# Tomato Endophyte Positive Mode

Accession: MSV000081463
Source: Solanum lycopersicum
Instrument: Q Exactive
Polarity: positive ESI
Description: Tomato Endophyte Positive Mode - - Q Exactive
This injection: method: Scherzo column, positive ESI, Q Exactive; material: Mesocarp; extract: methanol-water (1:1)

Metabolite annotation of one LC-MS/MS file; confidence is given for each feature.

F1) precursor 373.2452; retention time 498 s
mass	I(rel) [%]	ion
86.0966	100	C5H12N+
200.1396	65	C9H18N3O2+
155.1182	18	C8H15N2O+
183.1132	17	C9H15N2O2+
146.1178	16	C7H16NO2+
228.1347	16	C10H18N3O3+
141.1024	11	C7H13N2O+
138.0916	8	C8H12NO+
87.0555	7	C3H7N2O+
356.6539	5
70.0655	4	C4H8N+
339.1915	4
98.0237	4
357.1538	4
166.0865	3
259.2016	2
87.0442	2
72.0811	2
88.0394	2
115.0504	2
96.0808	2
113.1074	2
ID: Ion C17H33N4O5+, likely [M+H]+ of C17H32N4O5; structure open. Class: Polypeptides. Estimated probability 1.00.

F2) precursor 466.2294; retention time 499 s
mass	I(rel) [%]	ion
85.0286	100	C4H5O2+
107.0857	93	C8H11+
145.0498	49	C6H9O4+
79.0545	43	C6H7+
127.0392	31	C6H7O3+
125.0963	30	C8H13O+
97.0286	27	C5H5O2+
163.0603	14	C6H11O5+
159.0920	10
120.0810	9
123.0806	8	C8H11O+
109.0286	8	C6H5O2+
81.0703	8	C6H9+
170.0604	8	C11H8NO+
105.0699	7	C8H9+
233.1174	6	C14H17O3+
91.0391	6	C3H7O3+
72.0812	6
86.0967	6
81.0337	6	C5H5O+
91.0544	6	C7H7+
251.1283	6	C14H19O4+
149.0965	5	C10H13O+
137.0961	4	C9H13O+
99.0439	4	C5H7O2+
130.0652	4
135.0803	4
70.0655	3
447.3479	3
284.1040	3
191.1075	3
132.0808	3
73.0288	3
119.0858	3
131.0856	3
214.0980	2
ID: Ion C20H36NO11+, likely [M+NH4]+ of C20H32O11; structure open. Estimated probability 0.99.

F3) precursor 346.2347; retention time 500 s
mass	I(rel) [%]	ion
86.0966	100	C5H12N+
173.1287	100	C8H17N2O2+
146.1177	46	C7H16NO2+
201.1235	18	C9H17N2O3+
87.0555	15	C3H7N2O+
128.1071	9	C7H14NO+
328.2127	2
72.0812	2
ID: Ion C16H32N3O5+, likely [M+H]+ of C16H31N3O5; structure open. Estimated probability 0.99.

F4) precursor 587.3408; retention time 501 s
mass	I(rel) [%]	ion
187.1079	100	C8H15N2O3+
587.3411	88	C26H47N6O9+ precursor
201.1235	87	C9H17N2O3+
84.0810	86	C5H10N+
387.2244	52	C17H31N4O6+
100.0394	50	C4H6NO2+
102.0914	47	C5H12NO+
88.0758	44	C4H10NO+
154.0864	31	C8H12NO2+
70.0655	31	C4H8N+
401.2401	29	C18H33N4O6+
183.1130	19	C9H15N2O2+
165.1025	18	C9H13N2O+
169.0974	17	C8H13N2O2+
140.0707	16	C7H10NO2+
112.0394	14	C5H6NO2+
138.0915	13	C8H12NO+
166.0865	11	C9H12NO2+
283.1286	10	C13H19N2O5+
137.1076	10	C8H13N2+
85.0887	9
184.0970	8	C9H14NO3+
170.0812	8	C8H12NO3+
84.0446	7	C4H6NO+
168.1020	7	C9H14NO2+
123.0919	7	C7H11N2+
86.0966	6	C5H12N+
122.0967	6	C8H12N+
269.1130	5	C12H17N2O5+
301.1397	5	C13H21N2O6+
151.0867	5	C8H11N2O+
124.0760	5	C7H10NO+
147.0440	4
152.0712	4	C8H10NO2+
120.0809	4	C8H10N+
71.0732	3
ID: Level 2: desmethylenylnocardamine | C26H46N6O9 | [M+H]+ | O=C1CCC(=O)N(O)CCCCCNC(=O)CCC(=O)N(O)CCCCNC(=O)CCC(=O)N(O)CCCCCN1 Regioisomers cannot be ruled out by MS2. Belongs to Macrolactams.

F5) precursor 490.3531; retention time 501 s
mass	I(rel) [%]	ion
430.3321	100	C27H44NO3+ (loss of C2H4O2)
490.3531	79	C29H48NO5+ precursor
273.2213	42	C19H29O+
161.1327	41	C12H17+
412.3215	26	C27H42NO2+ (loss of C2H6O3)
255.2109	25	C19H27+
383.2948	21	C26H39O2+
121.0649	15	C8H9O+
70.0655	14	C4H8N+
472.3427	10	C29H46NO4+ (loss of H2O)
147.1169	9	C11H15+
100.0758	8	C5H10NO+
159.1171	7	C12H15+
161.0966	6	C11H13O+
178.1231	6	C11H16NO+
145.1013	5	C11H13+
105.0700	5	C8H9+
177.0548	5	C10H9O3+
119.0857	5	C9H11+
121.1014	5	C9H13+
107.0855	4	C8H11+
120.0808	4	C8H10N+
133.1014	4	C10H13+
173.1323	4	C13H17+
135.1168	4	C10H15+
165.0914	4
86.0966	4
95.0856	4
156.1022	4
81.0701	3
93.0700	3
135.0805	3
164.1069	3
110.0602	3
82.0653	3
109.0651	3
ID: Ion formula C29H48NO5+; adduct and structure open. Class: Steroids and steroid derivatives. Estimated probability 1.00.

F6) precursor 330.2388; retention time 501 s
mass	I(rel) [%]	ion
86.0966	100	C5H12N+
157.1338	40	C8H17N2O+
146.1177	38	C7H16NO2+
185.1286	16	C9H17N2O2+
217.1548	5	C10H21N2O3+
144.0812	4
188.0743	3
ID: Ion C16H32N3O4+, likely [M+H]+ of C16H31N3O4; structure open. Class: Polypeptides. Estimated probability 0.99.

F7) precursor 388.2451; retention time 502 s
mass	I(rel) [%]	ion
86.0966	100	C5H12N+
156.1386	89	C9H18NO+
215.1395	31	C10H19N2O3+
146.1177	29	C7H16NO2+
243.1341	18	C11H19N2O4+
197.1287	15	C10H17N2O2+
84.0446	12	C4H6NO+
102.0551	9	C4H8NO2+
88.0759	9	C4H10NO+
257.1496	7	C12H21N2O4+
70.0655	6	C4H8N+
129.0661	5	C5H9N2O2+
85.0887	4
170.1174	3
138.1278	3
84.0810	3
87.0997	2
225.1232	2
130.0500	2
ID: Ion C18H34N3O6+, likely [M+H]+ of C18H33N3O6; structure open. Class: Polypeptides. Estimated probability 0.96.

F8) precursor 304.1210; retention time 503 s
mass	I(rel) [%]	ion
201.0820	100
181.0684	67	C10H13OS+
165.0913	62	C10H13O2+
286.1106	61	C13H20NO4S+ (loss of H2O)
88.0395	55	C3H6NO2+
111.0442	43	C6H7O2+
111.0265	42	C6H7S+
91.0544	42	C7H7+
97.0650	41	C6H9O+
155.0163	39	C7H7O2S+
151.0578	34	C9H11S+
119.0857	33	C9H11+
122.0272	32	C3H8NO2S+
151.0215	27	C8H7OS+
164.1073	27	C10H14NO+
159.0351	26
123.0441	26	C7H7O2+
93.0701	25	C7H9+
79.0545	24	C6H7+
137.0599	23	C8H9O2+
179.0530	21	C10H11OS+
95.0493	21	C6H7O+
97.0108	20	C5H5S+
182.1179	18	C10H16NO2+
117.0699	17	C9H9+
197.0633	16	C10H13O2S+
240.1047	15	C12H18NO2S+ (loss of CH2O2 + H2O)
114.0373	14	C5H8NS+
222.0951	13	C12H16NOS+ (loss of CH6O4)
156.0846	12	C8H14NS+
197.0269	11
158.0277	11	C6H8NO2S+
113.0420	10	C6H9S+
153.0734	9	C9H13S+
218.0847	9	C9H16NO3S+ (loss of C4H6O2)
105.0008	9	C3H5O2S+
ID: Ion C13H22NO5S+, likely [M+H]+ of C13H21NO5S; structure open. Estimated probability 0.94.

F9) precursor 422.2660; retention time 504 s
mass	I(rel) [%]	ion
86.0966	100	C5H12N+
199.1806	30	C11H23N2O+
196.0970	24	C10H14NO3+
136.0758	17	C8H10NO+
120.0809	17	C8H10N+
179.0705	13	C10H11O3+
227.1757	9	C12H23N2O2+
180.1020	8	C10H14NO2+
137.0598	7	C8H9O2+
215.1394	6	C10H19N2O3+
243.1339	4	C11H19N2O4+
84.0446	4
70.0655	3
309.1806	3
119.0492	3
102.0550	2
231.1130	2
147.0444	2
ID: Ion C22H36N3O5+, likely [M+H]+ of C22H35N3O5; structure open. Class: Polypeptides. Estimated probability 0.99.

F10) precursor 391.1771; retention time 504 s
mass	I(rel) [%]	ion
159.0919	100	C10H11N2+
245.0921	55	C13H13N2O3+
86.0966	49	C5H12N+
130.0653	47	C9H8N+
132.0809	39	C9H10N+
170.0602	35	C11H8NO+
130.0863	32
144.0809	24	C10H10N+
70.0655	14	C4H8N+
374.1497	13	C22H20N3O3+ (loss of NH3)
120.0809	12	C8H10N+
199.1807	11
217.0974	10	C12H13N2O2+
188.0708	10	C11H10NO2+
87.0998	10
164.0741	9
131.0899	8
200.1842	7
215.0817	6	C12H11N2O2+
243.0764	5	C13H11N2O3+
391.1774	4	C22H23N4O3+ precursor
104.0529	4
205.0972	4	C11H13N2O2+
149.0235	4	C8H5O3+
121.0844	3
142.0652	3	C10H8N+
285.1022	3	C19H13N2O+
160.0758	3
171.0915	3	C11H11N2+
227.1755	3
165.0784	3
233.1651	3
232.1184	3
146.0603	3	C9H8NO+
283.1220	3
147.0477	2
ID: Formula C22H22N4O3, ion [M+H]+. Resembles H-trp-trp-oh (NC(Cc1c[nH]c2ccccc12)C(=O)NC(Cc1c[nH]c2ccccc12)C(=O)O) but not peak for peak; possibly an isomer. (Organic acids and derivatives / Carboxylic acids and derivatives)

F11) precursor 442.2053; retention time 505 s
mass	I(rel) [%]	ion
442.2056	100	C19H33NNaO9+ precursor
262.1414	50	C13H21NNaO3+
280.1519	10	C13H23NNaO4+
120.0809	7	C8H10N+
70.0655	6	C4H8N+
203.0528	6	C6H12NaO6+
86.0966	5	C5H12N+
136.0758	4	C8H10NO+
345.1526	3	C14H26NaO8+ (loss of C5H7NO)
72.0811	3	C4H10N+
196.0965	1
219.1498	1
147.0443	1
138.0531	1
165.0898	1
ID: Ion C19H33NNaO9+, likely [M+Na]+ of C19H33NO9; structure open. Estimated probability 0.97.

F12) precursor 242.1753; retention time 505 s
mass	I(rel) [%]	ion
98.0602	100	C5H8NO+
224.1649	83	C13H22NO2+ (loss of H2O)
86.0602	30	C4H8NO+
87.0442	21	C4H7O2+
242.1754	18	C13H24NO3+ precursor
121.1013	14	C9H13+
154.0865	13	C8H12NO2+ (loss of C5H12O)
83.0494	12	C5H7O+
206.1542	12	C13H20NO+ (loss of 2 H2O)
70.0655	9	C4H8N+
139.1119	8	C9H15O+
93.0700	8	C7H9+
79.0545	8	C6H7+
81.0701	8	C6H9+
136.0759	7
95.0857	5	C7H11+
142.0865	4	C7H12NO2+
126.0551	4	C6H8NO2+
84.0446	4
97.0650	3
156.1382	3
140.0708	3
138.1279	2
150.0915	2
ID: Ion C13H24NO3+, likely [M+H]+ of C13H23NO3; structure open. Estimated probability 0.83.

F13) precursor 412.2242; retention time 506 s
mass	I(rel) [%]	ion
120.0809	100	C8H10N+
219.1497	46	C13H19N2O+
72.0811	29	C4H10N+
247.1443	11	C14H19N2O2+
142.1228	8	C8H16NO+
412.2203	6	C23H30N3O4+ precursor
156.1385	5	C9H18NO+
166.0866	4	C9H12NO2+
130.0865	3
184.0736	3
70.0655	3
255.2067	2
86.0966	2
174.1128	2
265.1549	2
ID: Ion C23H30N3O4+, likely [M+H]+ of C23H29N3O4; structure open. Estimated probability 0.98.
Possible structures for C23H29N3O4 [M+H]+ (probability): Val-Phe-Phe, CC(C)C(N)C(=O)NC(Cc1ccccc1)C(=O)NC(Cc1ccccc1)C(=O)O, p=0.30; Phe-Val-Phe, CC(C)C(NC(=O)C(N)Cc1ccccc1)C(=O)NC(Cc1ccccc1)C(=O)O, p=0.04; not listed, p=0.66

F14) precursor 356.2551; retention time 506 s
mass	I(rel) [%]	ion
70.0655	100	C4H8N+
183.1494	62	C10H19N2O+
86.0966	27	C5H12N+
211.1444	26	C11H19N2O2+
146.1177	7	C7H16NO2+
259.2018	5	C13H27N2O3+ (loss of C5H7NO)
356.2544	5	C18H34N3O4+ precursor
ID: Ion C18H34N3O4+, likely [M+H]+ of C18H33N3O4; structure open. Class: Carboxylic acids and derivatives. Estimated probability 1.00.
Possible structures for C18H33N3O4 [M+H]+ (probability): CCC(C)C(NC(=O)C1CCCN1)C(=O)NC(CC(C)C)C(=O)OC (in silico), p=0.05; COC(=O)C(CC(C)C)NC(=O)C(CC(C)C)NC(=O)C1CCCN1 (in silico), p=0.03; CCC(C)C(NC(=O)C1CCCN1)C(=O)NC(C(=O)OC)C(C)CC (in silico), p=0.03; not listed, p=0.89

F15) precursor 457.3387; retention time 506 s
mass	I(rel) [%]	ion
86.0966	100	C5H12N+
72.0811	28	C4H10N+
199.1807	20	C11H23N2O+
227.1758	16	C12H23N2O2+
185.1651	16	C10H21N2O+
213.1600	14	C11H21N2O2+
231.1706	13	C11H23N2O3+
245.1861	11	C12H25N2O3+
70.0655	8	C4H8N+
326.2442	4
130.0865	2
132.1020	2
243.1706	2
ID: Ion C23H45N4O5+, likely [M+H]+ of C23H44N4O5; structure open. Estimated probability 0.97.

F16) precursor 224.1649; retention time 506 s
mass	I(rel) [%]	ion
98.0602	100	C5H8NO+
86.0603	34	C4H8NO+
224.1648	32	C13H22NO2+ precursor
93.0701	19	C7H9+
154.0865	16	C8H12NO2+ (loss of C5H10)
83.0494	13	C5H7O+
121.1012	12	C9H13+
79.0545	11	C6H7+
70.0655	10	C4H8N+
81.0701	6	C6H9+
139.1120	6	C9H15O+ (loss of C4H7NO)
165.0554	6
206.1532	5	C13H20NO+ (loss of H2O)
95.0857	5	C7H11+
142.0866	5	C7H12NO2+ (loss of C6H10)
121.0649	4	C8H9O+
97.0649	4	C6H9O+
91.0543	4	C7H7+
136.0758	4
140.0708	3
84.0447	3
178.0865	3
95.0492	2
87.0443	2
150.0917	2
178.0500	2
ID: Ion formula C13H22NO2+; adduct and structure open. Estimated probability 0.99. Co-elutes with F12, which gives this ion as a fragment: possibly formed in the source.

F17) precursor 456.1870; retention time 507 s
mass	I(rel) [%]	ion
70.0655	100	C4H8N+
204.1022	88	C12H14NO2+
86.0966	80	C5H12N+
144.0810	75	C10H10N+
186.0917	71	C12H12NO+
158.0967	47	C11H12N+
230.1140	47
306.1331	42	C16H20NO5+
162.0916	40	C10H12NO+
73.0288	33	C3H5O2+
288.1228	32	C16H18NO4+
276.1227	25	C15H18NO4+
229.1551	24
85.0286	23	C4H5O2+
183.1494	17
258.1126	16	C15H16NO3+
199.1807	15
227.1761	15
211.1446	14
120.0810	14	C8H10N+
97.0285	13	C5H5O2+
160.0759	13	C10H10NO+
116.0707	11	C5H10NO2+
184.0757	11	C12H10NO+
420.1642	11	C21H26NO8+ (loss of 2 H2O)
168.0808	11	C12H10N+
240.1021	11	C15H14NO2+
174.0913	10	C11H12NO+
156.0811	10	C11H10N+
81.0337	10	C5H5O+
438.1732	10
270.1132	9
115.0391	9	C5H7O3+
127.0392	9	C6H7O3+
143.0731	8
130.0501	8	C5H8NO3+
ID: Ion C21H30NO10+, likely [M+H]+ of C21H29NO10; structure open. Estimated probability 0.96.

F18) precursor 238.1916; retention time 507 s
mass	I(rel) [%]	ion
95.0605	100	C5H7N2+
112.0871	58	C5H10N3+
238.1917	52	C13H24N3O+ precursor
220.1813	7	C13H22N3+ (loss of H2O)
83.0607	2
ID: Ion C13H24N3O+, likely [M+H]+ of C13H23N3O; structure open. Class: Fatty Acyls. Estimated probability 0.99.
